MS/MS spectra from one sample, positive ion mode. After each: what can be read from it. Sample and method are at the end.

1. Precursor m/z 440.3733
60.082   151 = C3H10N+; 81.070   41 = C6H9+; 85.029   999 = C4H5O2+; 367.162   66; 440.373   386 = C26H50NO4+ precursor
Assignment: Lipid: CAR 19:1 (C26H49NO4, [M+H]+). RT 24.0 min.

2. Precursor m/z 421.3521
57.071   303 = C4H9+; 59.050   53 = C3H7O+; 69.071   161 = C5H9+; 71.086   233 = C5H11+; 83.086   126 = C6H11+; 85.102   50 = C6H13+; 89.060   999; 91.055   43 = C7H7+; 97.102   71 = C7H13+; 104.107   67; 109.101   56 = C8H13+; 111.117   54 = C8H15+; 133.086   443; 140.068   57; 177.113   62; 239.149   49 = C10H23O6+ (loss of C13H26); 266.896   126; 293.146   59; 341.268   78; 359.247   161
Assignment: Likely formula C23H48O6 ([M+H]+, ion C23H49O6+). Likely class: Organooxygen compounds. Estimated probability 0.97. RT 24.0 min.
Candidates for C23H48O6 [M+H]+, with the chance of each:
  2-[2-[2-[2-(2-tridecoxyethoxy)ethoxy]ethoxy]ethoxy]ethanol, CCCCCCCCCCCCCOCCOCCOCCOCCOCCO 30%
  CC(C)CCCCCCCCCCOCCOCCOCCOCCOCCO 14%
  not listed 56%

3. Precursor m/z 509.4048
57.071   186 = C4H9+; 59.050   73 = C3H7O+; 59.940   44; 70.915   44; 71.086   90 = C5H11+; 85.102   83 = C6H13+; 87.044   45 = C4H7O2+; 89.060   999; 90.977   88; 104.107   70; 133.086   500; 177.113   59; 184.074   241 = C9H12O4+•; 217.751   53; 276.870   47; 322.883   59; 338.799   72; 342.799   78; 344.793   70; 368.778   96; 431.094   65
Assignment: Composition C27H57O8+; not identified further. This ion alone may not settle the call. Estimated probability 0.92. RT 24.5 min.

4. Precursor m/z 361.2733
57.034   397 = C3H5O+; 67.055   783 = C5H7+; 69.071   493 = C5H9+; 79.055   444 = C6H7+; 81.070   719 = C6H9+; 83.086   290 = C6H11+; 91.055   519 = C7H7+; 93.070   585 = C7H9+; 95.086   723 = C7H11+; 105.070   648 = C8H9+; 107.086   451 = C8H11+; 119.086   649 = C9H11+; 121.101   524 = C9H13+; 129.055   880 = C6H9O3+; 131.085   345 = C10H11+; 133.101   493 = C10H13+; 145.101   284 = C11H13+; 147.117   280 = C11H15+; 161.096   290 = C11H13O+; 189.164   303 = C14H21+ (loss of C9H16O3); 203.179   374 = C15H23+ (loss of C8H14O3); 245.227   303 = C18H29+ (loss of C5H8O3); 269.226   752 = C20H29+ (loss of C3H8O3); 287.236   387; 300.253   496; 329.193   442; 334.805   471; 361.273   999 = C23H37O3+ precursor
Assignment: Composition C23H37O3+; not identified further. Estimated probability 1.00. RT 24.7 min.

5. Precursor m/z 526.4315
59.050   40 = C3H7O+; 89.060   999; 101.060   166 = C5H9O2+; 133.086   736; 177.113   117
Assignment: Likely formula C27H56O8 ([M+NH4]+, ion C27H60NO8+). Estimated probability 0.95. RT 24.8 min.
Candidates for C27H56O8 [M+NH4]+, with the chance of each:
  CCCCCCCCCCCCCOCCOCCOCCOCCOCCOCCOCCO 19%
  CCCCCCCCCCCC(C)OCCOCCOCCOCCOCCOCCOCCO (in silico) 10%
  not listed 71%

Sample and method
Sample origin: Vulcanidas insolatus
MS platform: Q Exactive
Preparation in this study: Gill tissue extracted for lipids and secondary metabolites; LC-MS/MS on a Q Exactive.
This injection: material: gill tissue
Data set: Bathymodiolus comp
MassIVE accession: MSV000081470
